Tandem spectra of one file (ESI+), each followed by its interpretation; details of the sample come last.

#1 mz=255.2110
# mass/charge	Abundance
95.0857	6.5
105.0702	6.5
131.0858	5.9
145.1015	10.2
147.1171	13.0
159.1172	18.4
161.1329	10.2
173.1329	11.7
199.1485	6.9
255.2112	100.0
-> Composition C19H27+; not identified further. Likely class: Steroids and steroid derivatives. Elutes at 8.8 min.
Fragment ions: 95.0857 C7H11+ | 105.0702 C8H9+ | 131.0858 C10H11+ | 145.1015 C11H13+ | 147.1171 C11H15+ | 159.1172 C12H15+ loss of C7H12 | 161.1329 C12H17+ loss of C7H10 | 173.1329 C13H17+ loss of C6H10 | 199.1485 C15H19+ loss of C4H8 | 255.2112 C19H27+ precursor

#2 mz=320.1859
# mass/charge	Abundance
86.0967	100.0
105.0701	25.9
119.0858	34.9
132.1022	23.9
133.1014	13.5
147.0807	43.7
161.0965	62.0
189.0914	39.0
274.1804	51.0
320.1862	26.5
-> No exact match. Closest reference: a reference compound, CCC1CC2C(=O)CCC2C(C(=O)N=C(C(=O)O)C(C)CC)C1 ([M+H]+ 322.2013), shifted by -2.0157 (-H2). Ion C18H26NO4+, neutral C18H25NO4. The link is tentative. Elutes at 8.8 min.
Fragment ions: 86.0967 C5H12N+ | 105.0701 C8H9+ | 119.0858 C9H11+ | 132.1022 C6H14NO2+ | 133.1014 C10H13+ | 161.0965 C11H13O+ | 189.0914 C12H13O2+ | 274.1804 C17H24NO2+ loss of CH2O2 | 320.1862 C18H26NO4+ precursor

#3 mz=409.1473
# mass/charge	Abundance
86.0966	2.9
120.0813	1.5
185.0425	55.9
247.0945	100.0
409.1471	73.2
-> Ion C18H26NaO9+, likely [M+Na]+ of C18H26O9; structure open. Elutes at 8.9 min.
Fragment ions: 185.0425 C6H10NaO5+ | 247.0945 C12H16NaO4+ | 409.1471 C18H26NaO9+ precursor

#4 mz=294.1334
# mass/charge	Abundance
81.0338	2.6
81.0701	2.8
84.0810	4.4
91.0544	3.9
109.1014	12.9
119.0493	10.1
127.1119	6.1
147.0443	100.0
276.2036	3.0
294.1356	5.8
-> Composition C15H20NO5+; not identified further. Elutes at 8.9 min.
Fragment ions: 84.0810 C5H10N+ | 109.1014 C8H13+ | 119.0493 C8H7O+ | 127.1119 C8H15O+ | 147.0443 C9H7O2+ | 294.1356 C15H20NO5+ precursor

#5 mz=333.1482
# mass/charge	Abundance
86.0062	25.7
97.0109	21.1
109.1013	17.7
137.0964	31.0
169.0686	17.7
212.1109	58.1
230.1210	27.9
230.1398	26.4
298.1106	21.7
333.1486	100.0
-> Ion C14H25N2O5S+, likely [M+H]+ of C14H24N2O5S; structure open. Likely class: Carboxylic acids and derivatives. Elutes at 9.0 min.
Candidates for C14H24N2O5S [M+H]+, with the chance of each: 17% O=C(O)CCCCCCCC1NC(C(=O)NCC(=O)O)CS1 (in silico) | 83% none of these
Fragment ions: 86.0062 C3H4NS+ | 97.0109 C5H5S+ | 109.1013 C8H13+ | 137.0964 C9H13O+ | 169.0686 C9H13OS+ | 212.1109 C11H18NOS+ | 230.1210 C11H20NO2S+ | 230.1398 C11H20NO4+ | 298.1106 C14H20NO4S+ loss of H2O + NH3 | 333.1486 C14H25N2O5S+ precursor

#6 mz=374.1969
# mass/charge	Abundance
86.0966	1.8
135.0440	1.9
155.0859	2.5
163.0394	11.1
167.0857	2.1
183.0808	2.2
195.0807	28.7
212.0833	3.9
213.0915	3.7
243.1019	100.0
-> Ion formula probably C21H28NO5+. Elutes at 9.0 min.
Fragment ions: 163.0394 C9H7O3+ | 195.0807 C14H11O+ | 243.1019 C15H15O3+

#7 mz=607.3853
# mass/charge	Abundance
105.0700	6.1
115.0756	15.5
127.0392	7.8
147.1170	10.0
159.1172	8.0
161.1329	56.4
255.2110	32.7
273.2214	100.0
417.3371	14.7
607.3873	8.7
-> Ion formula probably C34H55O9+. Elutes at 9.1 min.
Fragment ions: 105.0700 C8H9+ | 115.0756 C6H11O2+ | 127.0392 C6H7O3+ | 147.1170 C11H15+ | 159.1172 C12H15+ | 161.1329 C12H17+ | 255.2110 C19H27+ | 273.2214 C19H29O+ | 417.3371 C27H45O3+ | 607.3873 C34H55O9+ precursor

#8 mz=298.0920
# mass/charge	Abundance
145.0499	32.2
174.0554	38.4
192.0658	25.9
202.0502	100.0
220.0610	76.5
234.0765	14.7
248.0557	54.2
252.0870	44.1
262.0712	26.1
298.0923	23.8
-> Ion C13H16NO7+, likely [M+H]+ of C13H15NO7; structure open. Likely class: Carboxylic acids and derivatives. Elutes at 9.1 min.
Fragment ions: 145.0499 C6H9O4+ | 174.0554 C10H8NO2+ | 192.0658 C10H10NO3+ | 202.0502 C11H8NO3+ loss of C2H8O4 | 220.0610 C11H10NO4+ loss of C2H6O3 | 234.0765 C12H12NO4+ loss of CH2O2 + H2O | 248.0557 C12H10NO5+ loss of CH6O2 | 252.0870 C12H14NO5+ loss of CH2O2 | 262.0712 C13H12NO5+ loss of 2 H2O | 298.0923 C13H16NO7+ precursor

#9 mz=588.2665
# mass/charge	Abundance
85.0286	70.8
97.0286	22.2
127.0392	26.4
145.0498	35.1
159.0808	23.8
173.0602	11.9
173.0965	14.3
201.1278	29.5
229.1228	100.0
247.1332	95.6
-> Ion C27H42NO13+, likely [M+NH4]+ of C27H38O13; structure open. Elutes at 9.2 min.
Fragment ions: 85.0286 C4H5O2+ | 97.0286 C5H5O2+ | 127.0392 C6H7O3+ | 145.0498 C6H9O4+ | 159.0808 C11H11O+ | 173.0602 C11H9O2+ | 173.0965 C12H13O+ | 201.1278 C14H17O+ | 229.1228 C15H17O2+ | 247.1332 C15H19O3+

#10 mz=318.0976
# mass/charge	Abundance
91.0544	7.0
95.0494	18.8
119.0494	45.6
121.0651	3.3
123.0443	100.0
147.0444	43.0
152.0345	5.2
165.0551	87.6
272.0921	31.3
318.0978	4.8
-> Ion C16H16NO6+, likely [M+H]+ of C16H15NO6; structure open. Likely class: Carboxylic acids and derivatives. Elutes at 9.2 min.
Candidates for C16H15NO6 [M+H]+, with the chance of each: 30% O=C(O)c1ccc(O)c(NC(Cc2ccc(O)cc2)C(=O)O)c1 | 70% none of these
Fragment ions: 91.0544 C7H7+ | 95.0494 C6H7O+ | 119.0494 C8H7O+ | 123.0443 C7H7O2+ | 147.0444 C9H7O2+ | 152.0345 C7H6NO3+ | 165.0551 C9H9O3+ | 272.0921 C15H14NO4+ loss of CH2O2 | 318.0978 C16H16NO6+ precursor

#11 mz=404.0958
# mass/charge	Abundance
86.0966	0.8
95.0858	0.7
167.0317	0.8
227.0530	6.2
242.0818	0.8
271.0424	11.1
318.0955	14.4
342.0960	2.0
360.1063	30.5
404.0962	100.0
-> Ion C17H19NNaO9+, likely [M+Na]+ of C17H19NO9; structure open. Likely class: Organooxygen compounds. Elutes at 9.4 min.
Fragment ions: 227.0530 C8H12NaO6+ | 271.0424 C9H12NaO8+ | 318.0955 C14H17NNaO6+ loss of C3H2O3 | 342.0960 C16H17NNaO6+ loss of CH2O3 | 360.1063 C16H19NNaO7+ loss of CO2 | 404.0962 C17H19NNaO9+ precursor

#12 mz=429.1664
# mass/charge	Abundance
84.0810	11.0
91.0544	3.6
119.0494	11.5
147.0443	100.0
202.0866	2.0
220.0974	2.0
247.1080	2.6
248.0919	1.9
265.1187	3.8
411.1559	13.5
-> Ion C22H25N2O7+, likely [M+H]+ of C22H24N2O7; structure open. Elutes at 9.4 min.
Fragment ions: 84.0810 C5H10N+ | 119.0494 C8H7O+ | 147.0443 C9H7O2+ | 411.1559 C22H23N2O6+ loss of H2O

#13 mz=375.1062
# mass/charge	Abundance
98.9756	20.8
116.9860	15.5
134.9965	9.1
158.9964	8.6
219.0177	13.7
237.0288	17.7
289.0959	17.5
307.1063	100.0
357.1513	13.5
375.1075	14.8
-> Unknown. Elutes at 9.4 min.

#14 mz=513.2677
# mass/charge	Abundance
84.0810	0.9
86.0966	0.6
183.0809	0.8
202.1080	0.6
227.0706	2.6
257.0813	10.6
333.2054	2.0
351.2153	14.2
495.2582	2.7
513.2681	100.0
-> Ion C24H42NaO10+, likely [M+Na]+ of C24H42O10; structure open. Elutes at 9.4 min.
Candidates for C24H42O10 [M+Na]+, with the chance of each: 28% Gliomasolide B, CCCCCC1CCCCCC(OC2OC(CO)C(O)C(O)C2O)CC(O)C(O)C=CC(=O)O1 | 72% none of these
Fragment ions: 183.0809 C13H11O+ | 227.0706 C14H11O3+ | 257.0813 C15H13O4+ | 333.2054 C18H30NaO4+ | 351.2153 C18H32NaO5+ | 495.2582 C24H40NaO9+ loss of H2O | 513.2681 C24H42NaO10+ precursor

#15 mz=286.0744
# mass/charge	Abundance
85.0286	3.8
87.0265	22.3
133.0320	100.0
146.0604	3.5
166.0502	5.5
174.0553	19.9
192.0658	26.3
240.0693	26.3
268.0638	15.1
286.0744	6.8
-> Ion C12H16NO5S+, likely [M+H]+ of C12H15NO5S; structure open. Elutes at 9.5 min.
Candidates for C12H15NO5S [M+H]+, with the chance of each: 17% CSCCC(Nc1cc(C(=O)O)ccc1O)C(=O)O (in silico) | 3% CSCCC(Nc1c(O)cccc1C(=O)O)C(=O)O (in silico) | 80% none of these
Fragment ions: 87.0265 C4H7S+ | 133.0320 C5H9O2S+ | 166.0502 C8H8NO3+ | 174.0553 C10H8NO2+ | 192.0658 C10H10NO3+ loss of C2H6O2S | 240.0693 C11H14NO3S+ loss of CH2O2 | 268.0638 C12H14NO4S+ loss of H2O | 286.0744 C12H16NO5S+ precursor

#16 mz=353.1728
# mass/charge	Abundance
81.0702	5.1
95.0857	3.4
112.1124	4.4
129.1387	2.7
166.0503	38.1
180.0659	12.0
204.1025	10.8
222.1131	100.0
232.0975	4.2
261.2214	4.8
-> No annotation. Elutes at 9.6 min.

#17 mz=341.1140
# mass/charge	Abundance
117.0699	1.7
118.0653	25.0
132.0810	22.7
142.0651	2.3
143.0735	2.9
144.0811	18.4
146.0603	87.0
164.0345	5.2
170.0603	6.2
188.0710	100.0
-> Ion C18H17N2O5+, likely [M+H]+ of C18H16N2O5; structure open. Likely class: Carboxylic acids and derivatives. Elutes at 10.0 min.
Candidates for C18H16N2O5 [M+H]+, with the chance of each: 21% O=C(O)c1ccc(O)c(NC(Cc2c[nH]c3ccccc23)C(=O)O)c1 | 79% none of these
Fragment ions: 118.0653 C8H8N+ | 132.0810 C9H10N+ | 144.0811 C10H10N+ | 146.0603 C9H8NO+ | 164.0345 C8H6NO3+ | 170.0603 C11H8NO+ | 188.0710 C11H10NO2+

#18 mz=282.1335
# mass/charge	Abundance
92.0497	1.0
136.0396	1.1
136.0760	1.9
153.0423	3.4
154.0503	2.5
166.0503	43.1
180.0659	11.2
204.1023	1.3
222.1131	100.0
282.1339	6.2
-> Ion formula probably C14H20NO5+. Likely class: Carboxylic acids and derivatives. Elutes at 10.0 min.
Fragment ions: 166.0503 C8H8NO3+ | 180.0659 C9H10NO3+ | 222.1131 C12H16NO3+ loss of C2H4O2 | 282.1339 C14H20NO5+ precursor

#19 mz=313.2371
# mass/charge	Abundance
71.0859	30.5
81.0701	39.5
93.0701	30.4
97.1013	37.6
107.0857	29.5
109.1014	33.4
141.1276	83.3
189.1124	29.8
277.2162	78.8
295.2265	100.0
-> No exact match. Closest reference: 8-hydroxy-8-(3-octyloxiran-2-yl)octanoic acid, CCCCCCCCC1OC1C(O)CCCCCCC(=O)O ([M+H-H2O]+ 297.2424), shifted by +15.9949 (+O). Ion formula C18H33O4+. The link is tentative. Elutes at 10.4 min.
Fragment ions: 71.0859 C5H11+ | 81.0701 C6H9+ | 93.0701 C7H9+ | 97.1013 C7H13+ | 107.0857 C8H11+ | 109.1014 C8H13+ | 141.1276 C9H17O+ | 277.2162 C18H29O2+ loss of 2 H2O | 295.2265 C18H31O3+ loss of H2O

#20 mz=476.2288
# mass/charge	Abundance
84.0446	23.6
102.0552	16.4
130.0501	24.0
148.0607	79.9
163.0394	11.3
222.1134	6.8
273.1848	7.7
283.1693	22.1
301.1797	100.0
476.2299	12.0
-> Composition C25H34NO8+; not identified further. Elutes at 10.4 min.
Fragment ions: 84.0446 C4H6NO+ | 102.0552 C4H8NO2+ | 130.0501 C5H8NO3+ | 148.0607 C5H10NO4+ | 163.0394 C9H7O3+ | 222.1134 C12H16NO3+ | 273.1848 C18H25O2+ | 283.1693 C19H23O2+ | 301.1797 C19H25O3+ | 476.2299 C25H34NO8+ precursor

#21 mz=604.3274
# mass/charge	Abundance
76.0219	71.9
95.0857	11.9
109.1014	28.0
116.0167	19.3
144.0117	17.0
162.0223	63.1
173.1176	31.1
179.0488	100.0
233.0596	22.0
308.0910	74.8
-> Ion formula probably C28H50N3O9S+. Likely class: Carboxylic acids and derivatives. Elutes at 10.4 min.
Fragment ions: 76.0219 C2H6NS+ | 95.0857 C7H11+ | 109.1014 C8H13+ | 116.0167 C4H6NOS+ | 144.0117 C5H6NO2S+ | 162.0223 C5H8NO3S+ | 173.1176 C9H17O3+ | 308.0910 C10H18N3O6S+

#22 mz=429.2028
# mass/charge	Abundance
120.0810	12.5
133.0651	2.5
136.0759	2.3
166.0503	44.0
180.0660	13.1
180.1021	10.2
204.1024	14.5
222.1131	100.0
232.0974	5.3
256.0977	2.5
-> Ion C23H29N2O6+, likely [M+H]+ of C23H28N2O6; structure open. Likely class: Carboxylic acids and derivatives. Elutes at 10.4 min.
Fragment ions: 120.0810 C8H10N+ | 166.0503 C8H8NO3+ | 180.0660 C9H10NO3+ | 180.1021 C10H14NO2+ | 204.1024 C12H14NO2+ | 222.1131 C12H16NO3+ | 232.0974 C13H14NO3+

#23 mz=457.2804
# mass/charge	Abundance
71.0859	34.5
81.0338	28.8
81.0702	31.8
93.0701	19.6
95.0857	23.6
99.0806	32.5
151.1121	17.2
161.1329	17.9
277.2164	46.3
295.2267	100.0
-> Composition C24H41O8+; not identified further. Elutes at 10.7 min.
Fragment ions: 71.0859 C5H11+ | 81.0338 C5H5O+ | 81.0702 C6H9+ | 93.0701 C7H9+ | 95.0857 C7H11+ | 99.0806 C6H11O+ | 151.1121 C10H15O+ | 161.1329 C12H17+ | 277.2164 C18H29O2+ | 295.2267 C18H31O3+

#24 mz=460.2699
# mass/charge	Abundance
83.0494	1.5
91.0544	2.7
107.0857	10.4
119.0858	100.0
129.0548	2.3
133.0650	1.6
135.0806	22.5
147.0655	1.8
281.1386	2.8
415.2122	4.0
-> Precursor ion composition C26H38NO6+; no structure assigned. Elutes at 11.2 min.
Fragment ions: 107.0857 C8H11+ | 119.0858 C9H11+ | 135.0806 C9H11O+

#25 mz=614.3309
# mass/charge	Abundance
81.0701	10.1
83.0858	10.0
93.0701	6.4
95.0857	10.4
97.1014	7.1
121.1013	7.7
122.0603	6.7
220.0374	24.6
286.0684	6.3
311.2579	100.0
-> Composition C27H53NO12P+; not identified further. Likely class: Glycerophospholipids. Elutes at 11.3 min.
Fragment ions: 81.0701 C6H9+ | 83.0858 C6H11+ | 93.0701 C7H9+ | 95.0857 C7H11+ | 97.1014 C7H13+ | 121.1013 C9H13+ | 122.0603 C7H8NO+ | 220.0374 C7H11NO5P+ | 286.0684 C8H17NO8P+ | 311.2579 C19H35O3+

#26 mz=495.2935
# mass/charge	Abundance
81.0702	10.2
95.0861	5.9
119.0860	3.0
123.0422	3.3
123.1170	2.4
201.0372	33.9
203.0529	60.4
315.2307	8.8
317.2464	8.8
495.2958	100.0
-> Ion C25H44NaO8+, likely [M+Na]+ of C25H44O8; structure open. Elutes at 11.5 min.
Fragment ions: 81.0702 C6H9+ | 95.0861 C7H11+ | 119.0860 C9H11+ | 123.0422 C5H8NaO2+ | 201.0372 C6H10NaO6+ | 203.0529 C6H12NaO6+ | 315.2307 C19H32NaO2+ | 317.2464 C19H34NaO2+ | 495.2958 C25H44NaO8+ precursor

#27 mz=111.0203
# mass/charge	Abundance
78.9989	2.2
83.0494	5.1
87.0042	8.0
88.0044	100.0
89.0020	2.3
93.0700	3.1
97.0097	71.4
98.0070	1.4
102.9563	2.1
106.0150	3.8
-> No annotation. Elutes at 12.2 min.

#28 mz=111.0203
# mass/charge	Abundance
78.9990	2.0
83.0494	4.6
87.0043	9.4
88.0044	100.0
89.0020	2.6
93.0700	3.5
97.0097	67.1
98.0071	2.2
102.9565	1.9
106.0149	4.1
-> No annotation. Elutes at 12.4 min.

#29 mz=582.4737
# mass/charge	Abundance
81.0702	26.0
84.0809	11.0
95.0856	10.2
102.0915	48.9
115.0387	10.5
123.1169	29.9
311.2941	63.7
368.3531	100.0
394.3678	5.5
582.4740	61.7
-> Composition C34H64NO6+; not identified further. Elutes at 12.5 min.
Fragment ions: 81.0702 C6H9+ | 84.0809 C5H10N+ | 95.0856 C7H11+ | 102.0915 C5H12NO+ | 115.0387 C5H7O3+ | 123.1169 C9H15+ | 311.2941 C20H39O2+ | 368.3531 C23H46NO2+ | 394.3678 C25H48NO2+ | 582.4740 C34H64NO6+ precursor

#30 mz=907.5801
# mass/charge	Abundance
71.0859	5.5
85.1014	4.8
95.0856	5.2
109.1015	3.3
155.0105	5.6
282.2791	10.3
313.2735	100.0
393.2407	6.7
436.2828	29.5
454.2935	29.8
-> Composition C42H89N2O14P2+; not identified further. Likely class: Glycerophospholipids. Elutes at 12.7 min.
Fragment ions: 71.0859 C5H11+ | 85.1014 C6H13+ | 95.0856 C7H11+ | 155.0105 C3H8O5P+ | 282.2791 C18H36NO+ | 313.2735 C19H37O3+ | 393.2407 C19H38O6P+ | 436.2828 C21H43NO6P+ | 454.2935 C21H45NO7P+

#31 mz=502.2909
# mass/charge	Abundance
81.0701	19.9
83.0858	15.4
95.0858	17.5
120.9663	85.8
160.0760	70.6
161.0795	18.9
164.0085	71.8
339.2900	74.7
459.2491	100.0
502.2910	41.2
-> Composition C23H46NNaO7P+; not identified further. Likely class: Glycerophospholipids. Elutes at 12.8 min.
Fragment ions: 81.0701 C6H9+ | 83.0858 C6H11+ | 95.0858 C7H11+ | 160.0760 C10H10NO+ | 164.0085 C2H8NNaO4P+ | 339.2900 C21H39O3+ | 459.2491 C21H41NaO7P+ loss of C2H5N | 502.2910 C23H46NNaO7P+ precursor

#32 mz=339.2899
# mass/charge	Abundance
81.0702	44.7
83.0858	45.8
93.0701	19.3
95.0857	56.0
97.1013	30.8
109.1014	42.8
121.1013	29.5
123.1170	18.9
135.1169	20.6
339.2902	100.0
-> Composition C21H39O3+; not identified further. Likely class: Glycerolipids. Elutes at 13.0 min.
Fragment ions: 81.0702 C6H9+ | 83.0858 C6H11+ | 93.0701 C7H9+ | 95.0857 C7H11+ | 97.1013 C7H13+ | 109.1014 C8H13+ | 121.1013 C9H13+ | 123.1170 C9H15+ | 135.1169 C10H15+ | 339.2902 C21H39O3+ precursor

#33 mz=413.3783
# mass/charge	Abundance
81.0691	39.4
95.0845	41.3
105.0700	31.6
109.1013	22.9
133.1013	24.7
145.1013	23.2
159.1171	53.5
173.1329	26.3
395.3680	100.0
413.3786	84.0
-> Composition C29H49O+; not identified further. Likely class: Steroids and steroid derivatives. Elutes at 13.4 min.
Fragment ions: 81.0691 C6H9+ | 105.0700 C8H9+ | 109.1013 C8H13+ | 133.1013 C10H13+ | 145.1013 C11H13+ | 159.1171 C12H15+ | 173.1329 C13H17+ | 395.3680 C29H47+ loss of H2O | 413.3786 C29H49O+ precursor

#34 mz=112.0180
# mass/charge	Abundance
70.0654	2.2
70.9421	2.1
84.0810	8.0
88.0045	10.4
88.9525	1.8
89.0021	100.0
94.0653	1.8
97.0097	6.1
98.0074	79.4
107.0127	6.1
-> No confident match or formula. Elutes at 13.7 min.

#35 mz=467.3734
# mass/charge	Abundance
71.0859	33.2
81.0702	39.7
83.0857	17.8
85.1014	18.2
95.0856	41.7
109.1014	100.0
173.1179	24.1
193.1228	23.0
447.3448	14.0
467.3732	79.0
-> Formula C28H50O5 ([M+H]+), rings plus double bonds: 4. No structure assigned. Elutes at 13.7 min.
Fragment ions: 71.0859 C5H11+ | 81.0702 C6H9+ | 83.0857 C6H11+ | 85.1014 C6H13+ | 95.0856 C7H11+ | 109.1014 C8H13+ | 173.1179 C9H17O3+ | 193.1228 C12H17O2+ | 467.3732 C28H51O5+ precursor

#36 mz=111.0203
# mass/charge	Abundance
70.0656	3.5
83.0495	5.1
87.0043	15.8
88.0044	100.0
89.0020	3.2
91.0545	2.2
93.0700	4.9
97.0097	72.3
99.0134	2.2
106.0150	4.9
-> Unknown. Elutes at 13.9 min.

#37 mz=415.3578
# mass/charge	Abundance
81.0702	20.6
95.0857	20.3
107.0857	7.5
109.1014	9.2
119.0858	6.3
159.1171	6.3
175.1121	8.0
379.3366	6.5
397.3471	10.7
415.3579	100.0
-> Ion C28H47O2+, likely [M+H]+ of C28H46O2; structure open. Likely class: Steroids and steroid derivatives. Elutes at 14.0 min.
Candidates for C28H46O2 [M+H]+, with the chance of each: 9% CCC(CCCC1CCC2C3C(=O)C=C4CC(O)CCC4(C)C3CCC12C)C(C)C | 7% 7-Ketocampesterol, CC(C)C(C)CCC(C)C1CCC2C3C(=O)C=C4CC(O)CCC4(C)C3CCC12C | 4% CC(C)C(C)CCC(C)C1CCC2C3C(C=O)=C4CC(O)CCC4(C)C3CCC12C | 4% C=C1C(=CC=C2CCCC3(C)C2CCC3C(C)CCC(C)C(C)C)CC(O)CC1O | 76% none of these
Fragment ions: 81.0702 C6H9+ | 95.0857 C7H11+ | 107.0857 C8H11+ | 109.1014 C8H13+ | 119.0858 C9H11+ | 159.1171 C12H15+ | 175.1121 C12H15O+ | 379.3366 C28H43+ loss of 2 H2O | 397.3471 C28H45O+ loss of H2O | 415.3579 C28H47O2+ precursor

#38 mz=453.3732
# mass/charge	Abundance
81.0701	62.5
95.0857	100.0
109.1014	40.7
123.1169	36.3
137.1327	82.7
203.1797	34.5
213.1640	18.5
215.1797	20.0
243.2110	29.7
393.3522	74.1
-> Composition C31H49O2+; not identified further. Elutes at 14.0 min.
Fragment ions: 81.0701 C6H9+ | 95.0857 C7H11+ | 109.1014 C8H13+ | 123.1169 C9H15+ | 137.1327 C10H17+ | 203.1797 C15H23+ | 213.1640 C16H21+ | 215.1797 C16H23+ | 243.2110 C18H27+ | 393.3522 C29H45+ loss of C2H4O2

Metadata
Sample origin: Solanum lycopersicum
Instrument: Q Exactive
This injection: extract: methanol-water (1:1); method: Scherzo column, positive ESI, Q Exactive; material: Locular Tissue
Project: Tomato Endophyte Positive Mode
